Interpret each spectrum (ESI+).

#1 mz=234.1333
(56.0500,90)[C3H6N+] (58.0656,39)[C3H8N+] (69.0339,59) (74.0604,1000)[C3H8NO+] (75.0637,63) (84.0446,27)[C4H6NO+] (84.0810,230)[C5H10N+] (85.0649,56)[C5H9O+] (86.0602,28) (86.0966,253)[C5H12N+] (87.0998,34) (101.0711,51) (102.0914,32) (132.1020,289)[C6H14NO2+] (133.1056,36) (135.0806,38) (142.1227,67)[C8H16NO+ loss of C2H4O4] (148.0970,44) (163.0754,29) (170.1177,387)[C9H16NO2+ loss of CH2O2 + H2O] (181.0861,35) (187.1442,211) (188.1281,206)[C9H18NO3+ loss of CH2O2] (188.1470,48) (199.0966,37)[C10H15O4+ loss of H2O + NH3] (215.1391,46) (216.1234,150)[C10H18NO4+ loss of H2O] (234.1329,74)[C10H20NO5+ precursor]
What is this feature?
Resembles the [M+H]+ spectrum of Thr-Ile (CCC(C)C(NC(=O)C(N)C(C)O)C(=O)O, m/z 233.1496); the precursor differs by +O -HN. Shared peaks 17, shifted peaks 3. Likely C10H19NO5, observed as [M+H]+. The formula is firmer than the structure. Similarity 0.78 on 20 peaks. It comes off at 37 s.

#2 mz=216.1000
(56.9653,35) (70.0655,84)[C4H8N+] (72.0812,177) (81.0337,49)[C5H5O+] (81.0702,42)[C6H9+] (86.0966,38) (93.0700,55)[C7H9+] (95.0492,49)[C6H7O+] (95.0856,31) (96.0445,251)[C5H6NO+] (99.0442,31) (109.0651,38) (116.0707,235)[C5H10NO2+] (121.0649,1000)[C8H9O+ loss of C5H5NO] (122.0683,45) (137.0961,54) (139.0754,38) (144.0658,34) (153.0911,37) (170.0813,29) (171.0328,44) (179.1066,49) (181.0863,48) (189.0439,101) (198.0774,34) (198.1123,73) (207.0541,53) (216.1030,238)[C13H14NO2+ precursor]
Which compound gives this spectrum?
The ion is C13H14NO2+. Confidence 1.00. It comes off at 40 s.

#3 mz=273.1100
(69.0703,43)[C5H9+] (70.0655,102)[C4H8N+] (72.0812,97)[C4H10N+] (84.0809,43)[C5H10N+] (84.9599,45) (86.0966,221)[C5H12N+] (97.0652,49)[C6H9O+] (110.0603,84)[C6H8NO+] (112.0756,28) (115.0864,79)[C5H11N2O+] (116.0707,90)[C5H10NO2+] (125.0957,34) (128.1071,67)[C7H14NO+] (129.1024,54)[C6H13N2O+] (130.0865,66)[C6H12NO2+] (153.0660,640)[C7H9N2O2+] (171.0767,1000)[C7H11N2O3+] (185.1291,45)[C9H17N2O2+ loss of C2O4] (186.1125,72)[C9H16NO3+ loss of C2HNO3] (197.0750,81) (209.0913,80)[C10H13N2O3+ loss of CH2O2 + H2O] (225.0700,69) (227.1030,324)[C10H15N2O4+ loss of CH2O2] (232.9288,49) (237.0695,75) (247.0259,45) (250.9397,25) (255.0986,89)[C11H15N2O5+ loss of H2O]
Annotation?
C11H17N2O6+; most likely C11H16N2O6 as [M+H]+. No structure assigned. Confidence 0.94. It comes off at 44 s.

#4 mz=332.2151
(69.0702,44)[C5H9+] (72.0811,529)[C4H10N+] (86.0966,1000)[C5H12N+] (100.1124,86)[C6H14N+] (120.0653,23) (146.1175,81)[C7H16NO2+] (185.1650,642)[C10H21N2O+] (186.1233,97)[C8H16N3O2+] (186.1685,22) (189.0430,57) (199.0641,83) (199.1808,75)[C11H23N2O+] (213.1600,245)[C11H21N2O2+] (215.1395,75)[C10H19N2O3+] (217.0748,143) (219.1335,23) (233.1503,20) (295.1209,53) (313.1318,93) (314.1341,21) (314.2055,24)
Best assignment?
C15H30N3O5+; most likely C15H29N3O5 as [M+H]+. No structure assigned. Confidence 0.96. It comes off at 47 s.
Ranked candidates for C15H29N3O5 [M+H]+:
- Leu-Val-Thr, CC(C)CC(N)C(=O)NC(C(=O)NC(C(=O)O)C(C)O)C(C)C (0.09)
- Ile-Val-Thr, CCC(C)C(N)C(=O)NC(C(=O)NC(C(=O)O)C(C)O)C(C)C (0.03)
- none of these (0.88)

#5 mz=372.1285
(69.0338,55)[C4H5O+] (85.0286,291)[C4H5O2+] (86.0966,48)[C5H12N+] (95.0853,71)[C7H11+] (97.0287,122)[C5H5O2+] (107.0855,43)[C8H11+] (125.0966,42) (127.0392,75)[C6H7O3+] (140.0688,60) (146.0603,115)[C9H8NO+] (164.0707,1000)[C9H10NO2+] (176.0711,114)[C10H10NO2+] (178.0864,69)[C10H12NO2+] (187.1806,71) (188.0709,146)[C11H10NO2+] (192.0659,203)[C10H10NO3+] (199.0285,41) (206.0811,391)[C11H12NO3+] (210.0764,982)[C10H12NO4+] (242.0814,127)[C14H12NO3+] (252.0870,322)[C12H14NO5+] (276.0864,69)[C14H14NO5+ loss of C2H8O4] (288.0855,228)[C15H14NO5+ loss of CH8O4] (290.1010,39) (318.0984,39) (336.1064,151)[C16H18NO7+ loss of 2 H2O] (353.1278,44) (354.1207,59)[C16H20NO8+ loss of H2O]
Best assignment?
The ion is C16H22NO9+. Confidence 0.98. It comes off at 49 s.

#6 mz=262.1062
(71.0495,60)[C4H7O+] (81.0336,56)[C5H5O+] (81.0702,41)[C6H9+] (85.0650,58)[C5H9O+] (86.0966,166) (93.0698,39)[C7H9+] (95.0493,49)[C6H7O+] (99.0440,41)[C5H7O2+] (107.0855,53)[C8H11+] (121.1012,59) (125.0962,83) (127.0755,38)[C7H11O2+] (132.1017,61) (143.1065,82) (149.0961,43)[C10H13O+] (151.0758,41)[C9H11O2+] (181.0861,39)[C10H13O3+ loss of C4H3NO] (197.1284,46) (198.1125,41) (199.0643,67)[C12H9NO2+•] (200.0706,113)[C12H10NO2+ loss of C2H6O2] (209.1174,50) (215.0589,41)[C12H9NO3+•] (217.0750,91)[C12H11NO3+•] (226.0869,133)[C14H12NO2+ loss of 2 H2O] (244.0967,331)[C14H14NO3+ loss of H2O] (245.0695,82) (262.1073,1000)[C14H16NO4+ precursor]
What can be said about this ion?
Best ion formula, uncertain: C14H16NO4+. Confidence 0.53. It comes off at 49 s.

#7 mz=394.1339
(60.0450,139)[C2H6NO+] (84.0445,75)[C4H6NO+] (85.0286,146)[C4H5O2+] (130.0496,60)[C5H8NO3+] (134.0600,269)[C8H8NO+] (136.0397,281)[C7H6NO2+] (138.0551,217)[C7H8NO2+] (140.0687,144) (150.0554,465)[C8H8NO2+] (151.0385,274)[C8H7O3+] (152.0710,73)[C8H10NO2+] (160.0393,71)[C9H6NO2+] (168.0653,67)[C8H10NO3+] (178.0501,907)[C9H8NO3+] (179.0343,1000)[C9H7O4+] (182.0450,764)[C8H8NO4+] (184.0600,70)[C8H10NO4+] (192.0659,146)[C10H10NO3+] (196.0605,957)[C9H10NO4+] (197.0445,80)[C9H9O5+] (214.0702,66)[C9H12NO5+] (220.0610,202) (238.0711,581) (256.0809,294)[C11H14NO6+] (298.0918,446)[C13H16NO7+ loss of C2H8O4] (316.1027,621)[C13H18NO8+ loss of C2H6O3] (358.1134,297)[C15H20NO9+ loss of 2 H2O] (376.1238,255)[C15H22NO10+ loss of H2O]
Annotation?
C15H24NO11+; most likely C15H23NO11 as [M+H]+. No structure assigned. Confidence 0.99. It comes off at 57 s.
Ranked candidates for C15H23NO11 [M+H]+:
- CC(=O)NC1C(O)CC(O)(C(=O)O)OC1C(OC(C)=O)C(O)COC(C)=O (0.24)
- CC(=O)NC1C(O)CC(O)(C(=O)O)OC1C(O)C(COC(C)=O)OC(C)=O (0.07)
- CC(=O)NC(C(O)CC(=O)C(=O)O)C(O)C(OC(C)=O)C(O)COC(C)=O (0.04)
- none of these (0.65)

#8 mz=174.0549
(57.0704,40) (67.0546,54) (69.0702,27) (71.0495,41) (81.0701,60) (85.0649,52) (90.0550,78) (93.0700,53) (95.0856,130) (97.0648,89) (109.0648,70) (109.1013,78) (111.0805,59) (112.1121,34) (114.0914,29) (119.0855,29) (127.0755,36) (130.0651,56)[C9H8N+ loss of CO2] (130.1228,41) (137.0599,68) (137.0961,83) (139.0753,40) (146.0601,1000)[C9H8NO+ loss of CO] (147.0637,37) (150.0143,30) (155.1067,76) (156.1015,134) (174.0551,628)[C10H8NO2+ precursor]
Annotation?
C10H8NO2+; most likely C10H7NO2 as [M+H]+. No structure assigned. Confidence 0.99. It comes off at 76 s.
Ranked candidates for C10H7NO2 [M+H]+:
- Quinoline-3-carboxylic acid, O=C(O)c1cnc2ccccc2c1 (0.10)
- 1-oxo-4H-isoquinoline-8-carbaldehyde, O=Cc1cccc2c1C(=O)N=CC2 (0.05)
- 2-quinolinecarboxylic acid, O=C(O)c1ccc2ccccc2n1 (0.03)
- none of these (0.82)

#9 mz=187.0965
(67.0546,53) (79.0545,54)[C6H7+] (81.0701,255)[C6H9+] (83.0493,41) (84.9597,26) (85.0650,35)[C5H9O+] (86.0965,28) (88.0216,32) (91.0542,40)[C7H7+ loss of C2H8O4] (93.0699,29)[C7H9+ loss of C2H6O4] (95.0492,28)[C6H7O+ loss of C3H8O3] (95.0856,371)[C7H11+ loss of C2H4O4] (97.0649,33) (99.0805,78)[C6H11O+ loss of C3H4O3] (105.0700,287)[C8H9+ loss of CH6O4] (107.0493,37)[C7H7O+ loss of C2H8O3] (107.0855,74) (109.0649,247)[C7H9O+ loss of C2H6O3] (123.0805,1000)[C8H11O+ loss of CH2O2 + H2O] (124.0839,36) (127.0754,60)[C7H11O2+ loss of C2H4O2] (133.0648,100) (141.0910,264)[C8H13O2+ loss of CH2O2] (151.0755,469)[C9H11O2+ loss of 2 H2O] (163.0274,28) (163.9406,31) (169.0860,373)[C9H13O3+ loss of H2O] (170.0602,41)
Annotation?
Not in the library, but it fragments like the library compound (CC=CC(CC(=O)O)CC(=O)O) offset by +14.0157 = +CH2. (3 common, 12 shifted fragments) So [M+H]+ of C9H14O4. The formula is firmer than the structure. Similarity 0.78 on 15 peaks. It comes off at 80 s.

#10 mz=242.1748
(71.0495,159)[C4H7O+] (81.0701,127)[C6H9+] (95.0492,252)[C6H7O+] (95.0855,112)[C7H11+] (96.0807,177)[C6H10N+] (97.0649,122)[C6H9O+] (99.0441,269)[C5H7O2+] (107.0856,235)[C8H11+] (109.0649,159)[C7H9O+] (121.1010,119) (123.0805,158)[C8H11O+] (125.0962,294) (137.0598,115) (137.0959,143)[C9H13O+] (143.1068,623)[C8H15O2+ loss of C5H9NO] (149.0962,179)[C10H13O+ loss of C3H11NO2] (153.0912,128)[C9H13O2+ loss of C4H11NO] (161.0961,131)[C11H13O+ loss of C2H11NO2] (179.0702,104) (179.1062,112)[C11H15O2+ loss of C2H9NO] (181.0498,118) (196.1324,116)[C11H18NO2+ loss of C2H6O] (206.1541,419)[C13H20NO+ loss of 2 H2O] (207.1023,130) (207.1383,510)[C13H19O2+ loss of H2O + NH3] (224.1648,1000)[C13H22NO2+ loss of H2O] (225.1487,550)[C13H21O3+ loss of NH3] (242.1751,617)[C13H24NO3+ precursor]
Identity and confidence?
The ion is C13H24NO3+. Confidence 0.93. It comes off at 87 s.

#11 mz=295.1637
(70.0656,24) (71.0495,20) (72.0810,38) (84.0810,20) (86.0967,212)[C5H12N+] (91.0543,40)[C7H7+] (96.0446,77) (107.0492,33) (107.0857,22) (116.0710,35) (119.0494,56)[C8H7O+] (121.0647,31)[C8H9O+] (125.0599,27) (132.1023,21)[C6H14NO2+] (135.0441,143) (136.0759,1000)[C8H10NO+] (137.0791,31) (139.0759,31) (150.0778,103)[C8H10N2O+•] (167.0707,49) (185.0811,53) (209.1172,45) (225.0899,29) (251.1072,26) (259.1163,21) (277.1216,65) (277.1530,21) (295.1631,220)[C15H23N2O4+ precursor]
Identity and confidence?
[M+H]+ of C15H22N2O4. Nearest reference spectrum H-Tyr-Ile-OH, CCC(C)C(NC(=O)C(N)Cc1ccc(O)cc1)C(=O)O; the fit is partial, so an isomer is as likely. The isomer H-Tyr-Leu-OH (CC(C)CC(NC(=O)C(N)Cc1ccc(O)cc1)C(=O)O) fits about as well. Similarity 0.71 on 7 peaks. It comes off at 101 s.

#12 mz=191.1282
(81.0701,140)[C6H9+] (95.0856,171)[C7H11+ loss of C2H8O4] (97.0649,857)[C6H9O+ loss of C3H10O3] (98.0681,22) (105.0700,20) (123.0805,180)[C8H11O+ loss of CH8O3] (131.0857,32) (133.1012,28) (141.0911,1000)[C8H13O2+ loss of CH6O2] (142.0945,35) (145.1012,27) (146.0601,60) (150.0624,20)
What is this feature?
C9H19O4+; most likely C9H18O4 as [M+H]+. No structure assigned. Confidence 0.94. It comes off at 109 s.
Ranked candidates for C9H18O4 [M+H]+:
- 2-(methoxymethyl)-4,6-dimethyloxane-3,5-diol, COCC1OC(C)C(O)C(C)C1O (0.04)
- methyl (6S)-6,8-dihydroxyoctanoate, COC(=O)CCCCC(O)CCO (0.04)
- 2-(methoxymethyl)-5,6-dimethyloxane-3,4-diol, COCC1OC(C)C(C)C(O)C1O (0.04)
- none of these (0.88)

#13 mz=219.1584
(71.0495,834)[C4H7O+] (73.0651,626)[C4H9O+] (81.0701,417)[C6H9+] (85.0649,190)[C5H9O+] (93.0700,571)[C7H9+] (95.0856,662)[C7H11+] (97.0649,967)[C6H9O+] (99.0806,888)[C6H11O+] (105.0700,248)[C8H9+] (107.0857,169)[C8H11+] (109.1011,173)[C8H13+] (119.0856,359)[C9H11+] (121.1011,280) (123.0804,171)[C8H11O+ loss of C3H12O3] (131.0854,186)[C10H11+ loss of CH12O4] (133.1013,207) (137.0963,348)[C9H13O+ loss of C2H10O3] (137.1326,274)[C10H17+ loss of CH6O4] (145.1013,213) (147.1172,237)[C11H15+ loss of H8O4] (156.1385,231) (159.1172,348) (165.0919,194) (165.1277,300)[C11H17O+ loss of 3 H2O] (183.1034,264) (183.1381,1000)[C11H19O2+ loss of 2 H2O] (200.1651,274) (201.1640,213)
Identity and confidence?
C11H23O4+; most likely C11H22O4 as [M+H]+. No structure assigned. Confidence 0.91. It comes off at 114 s.

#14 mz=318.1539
(68.0499,157)[C4H6N+] (72.0811,101)[C4H10N+] (84.0446,324)[C4H6NO+] (86.0965,102)[C5H12N+] (93.0700,98)[C7H9+] (95.0494,79)[C6H7O+] (99.0442,181)[C5H7O2+] (99.0806,93)[C6H11O+] (109.0648,79)[C7H9O+] (112.0395,152)[C5H6NO2+] (114.0551,276)[C5H8NO2+] (128.0707,125)[C6H10NO2+] (140.0345,113)[C6H6NO3+] (156.0657,284)[C7H10NO3+] (158.0450,1000)[C6H8NO4+] (159.1128,99) (174.0761,139)[C7H12NO4+] (183.1017,124)[C10H15O3+] (186.0398,668)[C7H8NO5+] (195.0917,197) (204.0505,932)[C7H10NO6+] (219.1377,82) (247.1334,136) (265.1433,457) (272.1492,247)[C13H22NO5+ loss of CH2O2] (283.1532,237) (299.1024,214) (318.1511,91)
What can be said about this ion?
The ion is C14H24NO7+. Confidence 0.97. It comes off at 115 s.

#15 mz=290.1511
(72.0811,35)[C4H10N+] (81.0701,28) (84.0445,28) (85.0762,32)[C4H9N2+] (103.0867,798)[C4H11N2O+] (130.0501,222)[C5H8NO3+] (130.0650,133)[C9H8N+] (132.0293,39) (144.0806,48)[C10H10N+] (146.0602,213)[C9H8NO+] (156.0809,29) (161.0921,83)[C6H13N2O3+] (169.0756,73)[C11H9N2+] (170.0601,79)[C11H8NO+] (170.0964,123)[C12H12N+] (174.0914,55)[C11H12NO+] (176.0554,115) (180.0809,34)[C13H10N+] (188.0707,654)[C11H10NO2+] (191.1187,67)[C11H15N2O+ loss of C4H5NO2] (210.0917,31) (215.0817,86)[C12H11N2O2+ loss of C3H9NO] (216.1022,202)[C13H14NO2+ loss of C2H6N2O] (217.1054,56) (239.0228,31) (272.0916,93) (273.0945,32) (290.1496,1000)[C15H20N3O3+ precursor]
Which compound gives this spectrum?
C15H20N3O3+; most likely C15H19N3O3 as [M+H]+. No structure assigned. Confidence 0.90. It comes off at 117 s.

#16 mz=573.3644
(70.0655,21) (81.0701,21) (86.0967,23) (93.0700,23) (95.0857,28) (107.0855,25) (109.1012,27) (133.1009,35) (135.0804,44)[C9H11O+] (151.0392,58)[C8H7O3+] (151.1118,55)[C10H15O+] (173.1326,48)[C13H17+] (175.1124,36) (179.1068,46)[C11H15O2+] (187.1480,37) (191.1430,56)[C13H19O+] (193.0861,26) (193.1225,78)[C12H17O2+] (203.1425,29) (205.1589,44)[C14H21O+] (207.1379,29) (215.1434,61)[C15H19O+] (223.1694,22) (231.1129,25) (233.1538,233)[C15H21O2+] (251.1641,213)[C15H23O3+] (269.1747,1000)[C15H25O4+] (270.1779,60)
What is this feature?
The ion is C30H53O10+. Confidence 0.95. It comes off at 118 s.

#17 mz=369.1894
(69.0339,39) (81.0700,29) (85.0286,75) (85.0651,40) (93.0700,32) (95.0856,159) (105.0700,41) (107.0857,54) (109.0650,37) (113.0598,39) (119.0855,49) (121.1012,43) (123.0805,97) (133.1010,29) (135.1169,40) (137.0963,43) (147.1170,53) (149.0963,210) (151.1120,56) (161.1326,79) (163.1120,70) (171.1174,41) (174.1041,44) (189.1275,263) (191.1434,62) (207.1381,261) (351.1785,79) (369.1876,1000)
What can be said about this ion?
No confident match or formula. It comes off at 118 s.

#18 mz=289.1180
(71.0495,42)[C4H7O+] (95.0856,42)[C7H11+] (102.0550,106)[C4H8NO2+] (103.0866,57)[C4H11N2O+] (107.0855,39) (109.1013,69)[C8H13+] (113.0597,39) (127.1118,50) (130.0652,57)[C9H8N+] (132.0293,41)[C4H6NO4+] (137.0598,37) (146.0598,67)[C9H8NO+] (167.1434,42) (168.0806,38) (170.0966,522)[C12H12N+] (174.0656,51) (180.0809,170)[C13H10N+] (182.0965,56)[C13H12N+] (188.0707,174)[C11H10NO2+] (198.0915,62)[C13H12NO+ loss of C2H5NO3] (210.0914,146)[C14H12NO+ loss of CH5NO3] (212.0704,44)[C13H10NO2+ loss of C2H7NO2] (216.1022,1000)[C13H14NO2+ loss of C2H3NO2] (217.1053,62) (226.0864,89)[C14H12NO2+ loss of CH5NO2] (235.1329,46) (272.0917,450)[C15H14NO4+ loss of NH3] (289.1179,202)[C15H17N2O4+ precursor]
Identity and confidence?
The ion is C15H17N2O4+. Confidence 1.00. It comes off at 121 s.

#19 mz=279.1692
(81.0700,25) (86.0965,77)[C5H12N+] (95.0856,37) (120.0808,1000)[C8H10N+] (121.0843,32) (123.0804,127) (124.0838,21) (132.1019,42)[C6H14NO2+] (141.0910,43) (151.0754,69) (169.0860,29) (187.0966,49) (233.1650,30)[C14H21N2O+ loss of CH2O2] (243.1226,150) (244.1260,40) (279.1687,49)[C15H23N2O3+ precursor]
What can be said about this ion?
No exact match. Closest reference: H-Tyr-Ile-OH, CCC(C)C(NC(=O)C(N)Cc1ccc(O)cc1)C(=O)O ([M+H]+ 295.1652), shifted by -15.9949 (-O). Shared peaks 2, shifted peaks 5. Formula C15H22N2O3, [M+H]+. The formula is firmer than the structure. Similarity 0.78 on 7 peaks. It comes off at 123 s.

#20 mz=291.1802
(67.0547,330)[C5H7+] (71.0495,386)[C4H7O+] (81.0701,531)[C6H9+] (85.0285,325)[C4H5O2+] (93.0700,490)[C7H9+] (95.0856,446)[C7H11+] (105.0699,319)[C8H9+] (107.0856,726)[C8H11+] (109.1013,696)[C8H13+] (113.0233,479)[C5H5O3+] (121.1012,500) (123.1169,334)[C9H15+] (125.0962,323) (127.1119,358)[C8H15O+] (129.0546,335)[C6H9O3+] (133.1012,574) (135.0806,318)[C9H11O+] (135.1170,385) (149.1327,520)[C11H17+] (151.1119,1000)[C10H15O+] (153.0911,318)[C9H13O2+] (155.0703,507)[C8H11O3+] (159.1169,435)[C12H15+] (173.1327,373)[C13H17+] (177.1274,717)[C12H17O+] (195.1382,345)[C12H19O2+ loss of C2H8O4] (219.1384,411)[C14H19O2+ loss of H8O4] (237.1488,897)[C14H21O3+ loss of 3 H2O]
Which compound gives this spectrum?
C14H27O6+; most likely C14H26O6 as [M+H]+. No structure assigned. Confidence 0.94. It comes off at 124 s.

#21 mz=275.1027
(74.0240,70)[C2H4NO2+] (112.0758,42)[C6H10NO+] (114.0551,104)[C5H8NO2+] (118.0651,52)[C8H8N+] (121.0649,104)[C8H9O+] (130.0653,126)[C9H8N+] (142.0500,83)[C6H8NO3+] (154.0500,84)[C7H8NO3+] (156.0810,91)[C11H10N+] (158.0070,38) (159.0919,886)[C10H11N2+] (160.0606,132)[C6H10NO4+] (160.0956,33) (168.0810,67)[C12H10N+] (184.0758,432)[C12H10NO+ loss of C2H5NO3] (188.0707,79)[C11H10NO2+ loss of C3H5NO2] (202.0563,39) (202.0863,1000)[C12H12NO2+ loss of C2H3NO2] (203.0898,50) (211.0624,67) (212.0708,36) (223.1329,52) (229.0973,71)[C13H13N2O2+ loss of CH2O2] (240.0659,71)[C14H10NO3+ loss of H2O + NH3] (241.1429,40) (257.0956,55) (258.0760,84)[C14H12NO4+ loss of NH3] (275.1051,183)[C14H15N2O4+ precursor]
Best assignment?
Level 4: C14H15N2O4+. It comes off at 125 s.

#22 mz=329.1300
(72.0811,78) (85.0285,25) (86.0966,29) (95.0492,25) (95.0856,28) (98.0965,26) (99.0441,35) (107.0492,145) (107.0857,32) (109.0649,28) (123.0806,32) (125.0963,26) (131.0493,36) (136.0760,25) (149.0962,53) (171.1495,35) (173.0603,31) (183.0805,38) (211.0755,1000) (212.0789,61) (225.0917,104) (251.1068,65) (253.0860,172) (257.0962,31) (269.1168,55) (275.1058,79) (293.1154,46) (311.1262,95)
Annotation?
No annotation. It comes off at 129 s.

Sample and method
Species: Homo sapiens
Acquired on: Q Exactive
Preparation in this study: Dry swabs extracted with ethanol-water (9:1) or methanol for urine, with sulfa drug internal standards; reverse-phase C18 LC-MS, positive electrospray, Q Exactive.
This injection: extract: ethanol-water (9:1); clinical group: healthy; material: feces; method: C18 positive ESI, Q Exactive
Project: Amerindians UrbanizationGradient
